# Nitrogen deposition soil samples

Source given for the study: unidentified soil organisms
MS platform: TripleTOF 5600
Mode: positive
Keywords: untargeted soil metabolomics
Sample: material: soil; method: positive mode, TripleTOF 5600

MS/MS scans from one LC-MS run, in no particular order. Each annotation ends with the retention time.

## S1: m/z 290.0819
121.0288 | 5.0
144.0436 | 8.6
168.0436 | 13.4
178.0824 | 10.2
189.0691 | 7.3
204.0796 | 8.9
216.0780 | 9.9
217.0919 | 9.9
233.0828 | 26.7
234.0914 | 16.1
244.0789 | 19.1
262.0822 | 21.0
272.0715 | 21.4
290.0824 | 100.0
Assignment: C18H12NO3+; most likely C18H11NO3 as [M+H]+. No structure assigned. Estimated probability 0.97. RT = 4.4 min.
Annotated peaks: 290.0824 C18H12NO3+ precursor | 272.0715 C18H10NO2+ (loss of H2O) | 234.0914 C16H12NO+ (loss of C2O2) | 204.0796 C15H10N+ (loss of C3H2O3) | 189.0691 C15H9+ | 168.0436 C11H6NO+ | 144.0436 C9H6NO+ | 121.0288 C7H5O2+
Structure candidates for C18H11NO3 [M+H]+, most likely first: 13% O=C1C(=O)c2c([nH]c3ccccc23)C1=Cc1ccc(O)cc1 | 87% something else

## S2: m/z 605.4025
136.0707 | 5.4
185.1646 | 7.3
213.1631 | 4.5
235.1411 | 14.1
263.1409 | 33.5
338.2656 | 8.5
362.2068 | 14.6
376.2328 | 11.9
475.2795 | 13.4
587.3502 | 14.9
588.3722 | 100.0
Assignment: C31H53N6O6+; most likely C31H49N5O6 as [M+NH4]+. No structure assigned. Estimated probability 0.94. RT = 6.1 min.
Annotated peaks: 588.3722 C31H50N5O6+ (loss of NH3) | 475.2795 C26H39N2O6+ | 338.2656 C15H36N3O5+ | 263.1409 C14H19N2O3+ | 235.1411 C8H19N4O4+ | 213.1631 C16H21+ | 185.1646 C10H21N2O+

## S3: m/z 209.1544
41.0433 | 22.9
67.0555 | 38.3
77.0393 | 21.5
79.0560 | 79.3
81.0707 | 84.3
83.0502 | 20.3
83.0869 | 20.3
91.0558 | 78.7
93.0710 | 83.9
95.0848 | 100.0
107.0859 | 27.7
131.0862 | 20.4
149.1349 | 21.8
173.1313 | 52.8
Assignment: Composition C13H21O2+; not identified further. Estimated probability 1.00. RT = 4.8 min.
Annotated peaks: 173.1313 C13H17+ (loss of 2 H2O) | 131.0862 C10H11+ (loss of C3H10O2) | 107.0859 C8H11+ | 95.0848 C7H11+ | 93.0710 C7H9+ | 91.0558 C7H7+ | 83.0869 C6H11+ | 83.0502 C5H7O+ | 81.0707 C6H9+ | 77.0393 C6H5+ | 67.0555 C5H7+

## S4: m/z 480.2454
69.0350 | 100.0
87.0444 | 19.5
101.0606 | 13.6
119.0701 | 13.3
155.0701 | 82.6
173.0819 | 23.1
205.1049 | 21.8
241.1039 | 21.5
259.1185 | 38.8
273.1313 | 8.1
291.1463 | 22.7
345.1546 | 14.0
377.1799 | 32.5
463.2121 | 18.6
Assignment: C21H38NO11+; most likely C21H34O11 as [M+NH4]+. No structure assigned. Class: Carboxylic acids and derivatives. Estimated probability 0.96. RT = 4.7 min.
Annotated peaks: 377.1799 C17H29O9+ | 345.1546 C16H25O8+ | 291.1463 C13H23O7+ | 259.1185 C12H19O6+ | 241.1039 C19H13+ | 173.0819 C8H13O4+ | 155.0701 C8H11O3+ | 119.0701 C5H11O3+ | 101.0606 C5H9O2+ | 87.0444 C4H7O2+ | 69.0350 C4H5O+
Structure candidates for C21H34O11 [M+NH4]+, most likely first: 20% COC(=O)CC(C)OC(=O)CC(C)OC(=O)CC(C)OC(=O)CC(C)OC(=O)CC(C)O (in silico) | 80% something else

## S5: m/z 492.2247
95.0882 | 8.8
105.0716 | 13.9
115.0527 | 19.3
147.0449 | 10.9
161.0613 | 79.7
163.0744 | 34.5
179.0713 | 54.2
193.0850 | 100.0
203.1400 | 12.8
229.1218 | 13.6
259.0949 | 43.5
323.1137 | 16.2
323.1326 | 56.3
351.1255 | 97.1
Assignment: C25H34NO9+; most likely C25H30O9 as [M+NH4]+. No structure assigned. Estimated probability 0.95. RT = 5.0 min.
Annotated peaks: 323.1326 C13H23O9+ | 323.1137 C16H19O7+ | 259.0949 C15H15O4+ | 229.1218 C15H17O2+ | 193.0850 C11H13O3+ | 179.0713 C10H11O3+ | 163.0744 C10H11O2+ | 161.0613 C10H9O2+ | 147.0449 C9H7O2+
Structure candidates for C25H30O9 [M+NH4]+, most likely first: 9% COCC=Cc1ccc(OC(COC(C)=O)C(OC(C)=O)c2ccc(O)c(OC)c2)c(OC)c1 (in silico) | 8% COc1cc(C(OC)C(COC(C)=O)Oc2ccc(C=CCOC(C)=O)cc2OC)ccc1O (in silico) | 83% something else

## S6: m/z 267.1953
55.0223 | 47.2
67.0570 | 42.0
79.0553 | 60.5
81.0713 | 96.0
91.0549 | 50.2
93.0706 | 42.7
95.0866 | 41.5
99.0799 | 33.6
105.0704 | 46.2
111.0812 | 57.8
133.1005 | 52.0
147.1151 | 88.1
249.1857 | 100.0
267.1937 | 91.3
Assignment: C16H27O3+; most likely C16H26O3 as [M+H]+. No structure assigned. Estimated probability 0.91. RT = 5.1 min.
Annotated peaks: 267.1937 C16H27O3+ precursor | 249.1857 C16H25O2+ (loss of H2O) | 133.1005 C10H13+ | 111.0812 C7H11O+ | 105.0704 C8H9+ | 99.0799 C6H11O+ | 95.0866 C7H11+ | 93.0706 C7H9+ | 91.0549 C7H7+ | 81.0713 C6H9+ | 79.0553 C6H7+

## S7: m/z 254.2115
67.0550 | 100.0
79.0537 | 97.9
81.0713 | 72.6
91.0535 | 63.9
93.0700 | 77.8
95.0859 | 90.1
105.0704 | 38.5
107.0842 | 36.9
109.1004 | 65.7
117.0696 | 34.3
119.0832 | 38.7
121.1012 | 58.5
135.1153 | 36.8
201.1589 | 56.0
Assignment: Composition C15H28NO2+; not identified further. Estimated probability 0.99. RT = 5.6 min.
Annotated peaks: 121.1012 C9H13+ | 117.0696 C9H9+ | 109.1004 C8H13+ | 105.0704 C8H9+ | 95.0859 C7H11+ | 93.0700 C7H9+ | 91.0535 C7H7+ | 81.0713 C6H9+ | 79.0537 C6H7+ | 67.0550 C5H7+

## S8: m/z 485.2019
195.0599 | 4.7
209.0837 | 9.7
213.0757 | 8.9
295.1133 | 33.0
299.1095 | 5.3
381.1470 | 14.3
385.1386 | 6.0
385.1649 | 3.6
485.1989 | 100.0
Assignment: C21H34NaO11+; most likely C21H34O11 as [M+Na]+. No structure assigned. Estimated probability 0.98. RT = 4.7 min.
Annotated peaks: 485.1989 C21H34NaO11+ precursor | 299.1095 C12H20NaO7+ | 295.1133 C13H20NaO6+
Structure candidates for C21H34O11 [M+Na]+, most likely first: 23% COC(=O)CC(C)OC(=O)CC(C)OC(=O)CC(C)OC(=O)CC(C)OC(=O)CC(C)O (in silico) | 77% something else

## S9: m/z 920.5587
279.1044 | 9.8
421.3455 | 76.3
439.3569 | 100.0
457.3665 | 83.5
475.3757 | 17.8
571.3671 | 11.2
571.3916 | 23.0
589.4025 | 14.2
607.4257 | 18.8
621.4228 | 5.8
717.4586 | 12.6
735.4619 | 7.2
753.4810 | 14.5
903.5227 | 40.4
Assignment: Composition C46H82NO17+; not identified further. Estimated probability 0.97. RT = 5.1 min.
Annotated peaks: 753.4810 C41H69O12+ | 717.4586 C34H69O15+ | 621.4228 C32H61O11+ | 607.4257 C35H59O8+ | 571.3671 C27H55O12+ | 475.3757 C30H51O4+ | 457.3665 C30H49O3+ | 439.3569 C30H47O2+ | 421.3455 C30H45O+

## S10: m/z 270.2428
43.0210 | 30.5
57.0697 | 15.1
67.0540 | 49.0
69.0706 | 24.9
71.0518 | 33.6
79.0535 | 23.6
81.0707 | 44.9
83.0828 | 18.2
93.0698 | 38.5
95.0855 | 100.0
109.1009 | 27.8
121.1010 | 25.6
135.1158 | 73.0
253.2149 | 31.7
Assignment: C16H32NO2+; most likely C16H28O2 as [M+NH4]+. No structure assigned. Estimated probability 0.73. RT = 6.1 min.
Annotated peaks: 253.2149 C16H29O2+ (loss of NH3) | 135.1158 C10H15+ | 121.1010 C9H13+ | 109.1009 C8H13+ | 95.0855 C7H11+ | 93.0698 C7H9+ | 81.0707 C6H9+ | 79.0535 C6H7+ | 69.0706 C5H9+ | 67.0540 C5H7+ | 57.0697 C4H9+

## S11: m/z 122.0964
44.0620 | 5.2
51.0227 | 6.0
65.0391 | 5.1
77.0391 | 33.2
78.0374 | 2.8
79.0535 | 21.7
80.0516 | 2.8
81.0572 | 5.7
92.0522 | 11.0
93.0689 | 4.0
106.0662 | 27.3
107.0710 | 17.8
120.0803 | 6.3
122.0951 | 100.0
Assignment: Formula C8H11N, ion [M+H]+. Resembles 2,4-Dimethylaniline (Cc1ccc(N)c(C)c1) but not peak for peak; possibly an isomer. Alternative with the same formula: N-methylbenzylamine (CNCc1ccccc1). RT = 5.6 min.
Annotated peaks: 106.0662 C7H8N+ (loss of CH4) | 79.0535 C6H7+ (loss of C2H5N) | 77.0391 C6H5+ (loss of C2H7N) | 65.0391 C5H5+ (loss of C3H7N) | 51.0227 C4H3+ (loss of C4H9N)

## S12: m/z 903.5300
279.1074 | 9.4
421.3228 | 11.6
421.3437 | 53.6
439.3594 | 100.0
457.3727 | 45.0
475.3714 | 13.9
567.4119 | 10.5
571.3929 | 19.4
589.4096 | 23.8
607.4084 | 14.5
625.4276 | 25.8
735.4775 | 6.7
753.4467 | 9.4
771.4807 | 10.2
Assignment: C46H79O17+; most likely C46H78O17 as [M+H]+. No structure assigned. Estimated probability 0.97. RT = 5.1 min.
Annotated peaks: 771.4807 C37H71O16+ | 753.4467 C40H65O13+ | 735.4775 C34H71O16+ | 625.4276 C35H61O9+ | 607.4084 C31H59O11+ | 589.4096 C35H57O7+ | 567.4119 C29H59O10+ | 457.3727 C30H49O3+ | 439.3594 C30H47O2+ | 421.3437 C30H45O+ | 279.1074 C11H19O8+

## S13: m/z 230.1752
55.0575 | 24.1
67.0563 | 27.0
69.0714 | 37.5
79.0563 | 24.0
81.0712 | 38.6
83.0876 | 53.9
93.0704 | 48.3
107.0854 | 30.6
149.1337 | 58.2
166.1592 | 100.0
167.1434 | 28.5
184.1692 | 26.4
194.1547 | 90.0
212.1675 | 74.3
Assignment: C12H24NO3+; most likely C12H23NO3 as [M+H]+. No structure assigned. Estimated probability 0.99. RT = 4.4 min.
Annotated peaks: 194.1547 C12H20NO+ (loss of 2 H2O) | 184.1692 C11H22NO+ (loss of CH2O2) | 167.1434 C11H19O+ (loss of CH5NO2) | 166.1592 C11H20N+ (loss of CH2O2 + H2O) | 149.1337 C11H17+ (loss of CH7NO3) | 107.0854 C8H11+ | 93.0704 C7H9+ | 81.0712 C6H9+ | 69.0714 C5H9+
Structure candidates for C12H23NO3 [M+H]+, most likely first: 20% 12-amino-12-oxododecanoic acid, NC(=O)CCCCCCCCCCC(=O)O (in silico) | 80% something else

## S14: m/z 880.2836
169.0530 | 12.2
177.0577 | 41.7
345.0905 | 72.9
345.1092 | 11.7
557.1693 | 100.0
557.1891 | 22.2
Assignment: Composition C40H50NO21+; not identified further. Class: Carboxylic acids and derivatives. Estimated probability 1.00. RT = 4.4 min.
Annotated peaks: 345.0905 C25H13O2+

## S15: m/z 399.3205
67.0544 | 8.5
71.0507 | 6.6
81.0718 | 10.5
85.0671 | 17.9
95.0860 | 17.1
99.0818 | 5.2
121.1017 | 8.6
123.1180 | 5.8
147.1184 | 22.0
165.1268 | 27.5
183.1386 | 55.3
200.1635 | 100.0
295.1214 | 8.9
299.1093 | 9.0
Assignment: Composition C22H43N2O4+; not identified further. Estimated probability 0.90. RT = 4.1 min.
Annotated peaks: 200.1635 C11H22NO2+ | 183.1386 C11H19O2+ | 165.1268 C11H17O+ | 147.1184 C11H15+ | 123.1180 C9H15+ | 121.1017 C9H13+ | 99.0818 C6H11O+ | 95.0860 C7H11+ | 71.0507 C4H7O+ | 67.0544 C5H7+

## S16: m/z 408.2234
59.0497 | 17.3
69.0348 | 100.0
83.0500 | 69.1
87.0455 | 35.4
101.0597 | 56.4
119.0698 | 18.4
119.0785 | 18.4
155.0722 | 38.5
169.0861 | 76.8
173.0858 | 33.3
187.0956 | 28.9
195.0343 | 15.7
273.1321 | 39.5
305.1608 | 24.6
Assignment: Composition C18H34NO9+; not identified further. Class: Carboxylic acids and derivatives. Estimated probability 0.99. RT = 4.7 min.
Annotated peaks: 305.1608 C14H25O7+ | 273.1321 C13H21O6+ | 187.0956 C9H15O4+ | 169.0861 C9H13O3+ | 119.0698 C5H11O3+ | 101.0597 C5H9O2+ | 87.0455 C4H7O2+ | 83.0500 C5H7O+ | 69.0348 C4H5O+ | 59.0497 C3H7O+

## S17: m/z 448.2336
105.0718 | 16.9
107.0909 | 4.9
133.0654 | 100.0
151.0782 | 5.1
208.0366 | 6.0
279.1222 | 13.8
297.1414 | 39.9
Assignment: C24H34NO7+; most likely C24H30O7 as [M+NH4]+. No structure assigned. Estimated probability 0.91. RT = 5.9 min.
Annotated peaks: 279.1222 C15H19O5+ | 133.0654 C9H9O+

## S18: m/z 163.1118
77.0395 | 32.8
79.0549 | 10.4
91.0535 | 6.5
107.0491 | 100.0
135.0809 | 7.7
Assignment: Composition C11H15O+; not identified further. Estimated probability 0.91. RT = 4.8 min.
Annotated peaks: 135.0809 C9H11O+ (loss of C2H4) | 107.0491 C7H7O+ (loss of C4H8) | 91.0535 C7H7+ (loss of C4H8O) | 79.0549 C6H7+ (loss of C5H8O) | 77.0395 C6H5+ (loss of C5H10O)

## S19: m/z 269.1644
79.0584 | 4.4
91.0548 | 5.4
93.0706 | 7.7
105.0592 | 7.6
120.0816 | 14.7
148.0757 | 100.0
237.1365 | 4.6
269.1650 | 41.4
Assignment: C17H21N2O+; most likely C17H20N2O as [M+H]+. No structure assigned. Class: Benzene and substituted derivatives. Estimated probability 0.89. RT = 5.7 min.
Annotated peaks: 269.1650 C17H21N2O+ precursor | 148.0757 C9H10NO+ | 120.0816 C8H10N+ | 93.0706 C7H9+ | 91.0548 C7H7+
Structure candidates for C17H20N2O [M+H]+, most likely first: 19% Michler`s ketone, CN(C)c1ccc(C(=O)c2ccc(N(C)C)cc2)cc1 | 81% something else

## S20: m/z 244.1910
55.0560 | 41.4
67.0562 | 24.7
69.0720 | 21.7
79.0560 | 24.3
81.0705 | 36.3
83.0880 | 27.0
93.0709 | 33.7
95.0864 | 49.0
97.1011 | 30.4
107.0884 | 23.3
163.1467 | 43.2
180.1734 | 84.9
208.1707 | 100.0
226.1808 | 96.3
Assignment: C13H26NO3+; most likely C13H25NO3 as [M+H]+. No structure assigned. Estimated probability 0.94. RT = 4.9 min.
Annotated peaks: 226.1808 C13H24NO2+ (loss of H2O) | 208.1707 C13H22NO+ (loss of 2 H2O) | 97.1011 C7H13+ | 95.0864 C7H11+ | 93.0709 C7H9+ | 81.0705 C6H9+
Structure candidates for C13H25NO3 [M+H]+, most likely first: 21% 13-amino-13-oxotridecanoic acid, NC(=O)CCCCCCCCCCCC(=O)O (in silico) | 79% something else

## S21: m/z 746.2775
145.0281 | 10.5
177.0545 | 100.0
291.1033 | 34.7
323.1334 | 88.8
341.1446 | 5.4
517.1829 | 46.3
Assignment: C40H44NO13+; most likely C40H40O13 as [M+NH4]+. No structure assigned. Estimated probability 0.98. RT = 4.9 min.
Annotated peaks: 517.1829 C30H29O8+ | 341.1446 C13H25O10+ | 323.1334 C13H23O9+ | 291.1033 C19H15O3+ | 177.0545 C10H9O3+ | 145.0281 C9H5O2+
Structure candidates for C40H40O13 [M+NH4]+, most likely first: 14% COc1cc(C=CC(=O)OCCC(O)c2cc(OC)c3c(c2)C(COC(=O)C=Cc2ccc(O)c(OC)c2)C(c2ccc(O)c(OC)c2)O3)ccc1O (in silico) | 5% COc1cc(C=CC(=O)OCC=Cc2ccc(OC(COC(=O)C=Cc3ccc(O)c(OC)c3)C(O)c3ccc(O)c(OC)c3)c(OC)c2)ccc1O (in silico) | 81% something else

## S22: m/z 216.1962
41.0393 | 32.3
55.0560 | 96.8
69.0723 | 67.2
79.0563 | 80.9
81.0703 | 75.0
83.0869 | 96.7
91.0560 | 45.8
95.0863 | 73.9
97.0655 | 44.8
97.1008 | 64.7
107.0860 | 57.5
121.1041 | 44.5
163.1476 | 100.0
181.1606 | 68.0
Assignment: Composition C12H26NO2+; not identified further. Estimated probability 1.00. RT = 4.5 min.
Annotated peaks: 181.1606 C12H21O+ (loss of H2O + NH3) | 163.1476 C12H19+ (loss of 2 H2O + NH3) | 107.0860 C8H11+ | 97.1008 C7H13+ | 97.0655 C6H9O+ | 95.0863 C7H11+ | 83.0869 C6H11+ | 81.0703 C6H9+ | 41.0393 C3H5+
Structure candidates for C12H25NO2 [M+H]+, most likely first: 15% 12-hydroxydodecanamide, NC(=O)CCCCCCCCCCCO | 7% 3-hydroxydodecanamide, CCCCCCCCCC(O)CC(N)=O | 78% something else

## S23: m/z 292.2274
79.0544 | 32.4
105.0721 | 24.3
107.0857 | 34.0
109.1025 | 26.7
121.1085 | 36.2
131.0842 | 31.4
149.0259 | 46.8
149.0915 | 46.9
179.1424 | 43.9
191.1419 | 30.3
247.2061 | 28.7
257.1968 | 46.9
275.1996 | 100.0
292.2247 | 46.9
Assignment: Composition C16H31NNaO2+; not identified further. Another ion of the same compound would help confirm this. Estimated probability 0.94. RT = 6.2 min.
Annotated peaks: 292.2247 C16H31NNaO2+ precursor | 275.1996 C16H28NaO2+ (loss of NH3) | 109.1025 C8H13+ | 107.0857 C8H11+ | 79.0544 C6H7+

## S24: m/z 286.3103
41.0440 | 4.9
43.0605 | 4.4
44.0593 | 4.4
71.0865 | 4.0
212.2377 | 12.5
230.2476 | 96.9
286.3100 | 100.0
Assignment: C18H40NO+; most likely C18H39NO as [M+H]+. No structure assigned. Estimated probability 0.92. RT = 6.2 min.
Annotated peaks: 286.3100 C18H40NO+ precursor | 230.2476 C14H32NO+ (loss of C4H8) | 212.2377 C14H30N+ (loss of C4H10O) | 71.0865 C5H11+

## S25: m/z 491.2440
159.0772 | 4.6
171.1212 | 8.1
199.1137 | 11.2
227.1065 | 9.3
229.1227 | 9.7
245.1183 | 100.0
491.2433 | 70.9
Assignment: C30H35O6+; most likely C30H34O6 as [M+H]+. No structure assigned. Estimated probability 0.94. RT = 5.3 min.
Annotated peaks: 491.2433 C30H35O6+ precursor | 245.1183 C15H17O3+ | 229.1227 C15H17O2+ | 227.1065 C15H15O2+ | 199.1137 C14H15O+

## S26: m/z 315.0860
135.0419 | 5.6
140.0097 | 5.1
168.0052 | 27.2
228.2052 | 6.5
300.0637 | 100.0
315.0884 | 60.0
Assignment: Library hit: Pectolinarigenin; C17H14O6; [M+H]+; COc1ccc(-c2cc(=O)c3c(O)c(OC)c(O)cc3o2)cc1. Isomers are not excluded. RT = 5.2 min

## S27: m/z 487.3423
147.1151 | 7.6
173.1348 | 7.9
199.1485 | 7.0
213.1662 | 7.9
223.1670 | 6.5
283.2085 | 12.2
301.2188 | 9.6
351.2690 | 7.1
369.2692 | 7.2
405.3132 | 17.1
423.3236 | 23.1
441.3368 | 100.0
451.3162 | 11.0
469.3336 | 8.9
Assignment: C30H47O5+; most likely C30H46O5 as [M+H]+. No structure assigned. Estimated probability 0.93. RT = 5.6 min.
Annotated peaks: 469.3336 C30H45O4+ (loss of H2O) | 441.3368 C29H45O3+ (loss of CH2O2) | 423.3236 C29H43O2+ (loss of CH2O2 + H2O) | 405.3132 C29H41O+ (loss of CH6O4) | 351.2690 C25H35O+ | 301.2188 C20H29O2+ | 283.2085 C20H27O+ | 213.1662 C16H21+ | 199.1485 C15H19+

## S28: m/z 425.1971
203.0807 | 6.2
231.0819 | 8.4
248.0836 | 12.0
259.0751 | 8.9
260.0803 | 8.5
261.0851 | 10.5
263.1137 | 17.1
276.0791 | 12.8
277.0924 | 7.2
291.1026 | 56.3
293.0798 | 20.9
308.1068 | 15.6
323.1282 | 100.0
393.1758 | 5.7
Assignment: Composition C25H29O6+; not identified further. Estimated probability 0.97. RT = 6.2 min.
Annotated peaks: 323.1282 C20H19O4+ | 293.0798 C18H13O4+ | 291.1026 C19H15O3+ | 231.0819 C17H11O+

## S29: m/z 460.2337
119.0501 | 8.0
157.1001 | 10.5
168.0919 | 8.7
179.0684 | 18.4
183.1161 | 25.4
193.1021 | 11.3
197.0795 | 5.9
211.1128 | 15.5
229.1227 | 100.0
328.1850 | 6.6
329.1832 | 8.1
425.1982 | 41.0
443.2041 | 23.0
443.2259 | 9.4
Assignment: C25H34NO7+; most likely C25H30O7 as [M+NH4]+. No structure assigned. Estimated probability 0.93. RT = 4.6 min.
Annotated peaks: 443.2041 C25H31O7+ (loss of NH3) | 425.1982 C25H29O6+ (loss of H2O + NH3) | 229.1227 C15H17O2+ | 211.1128 C15H15O+ | 197.0795 C10H13O4+ | 193.1021 C15H13+ | 183.1161 C14H15+ | 157.1001 C12H13+ | 119.0501 C8H7O+
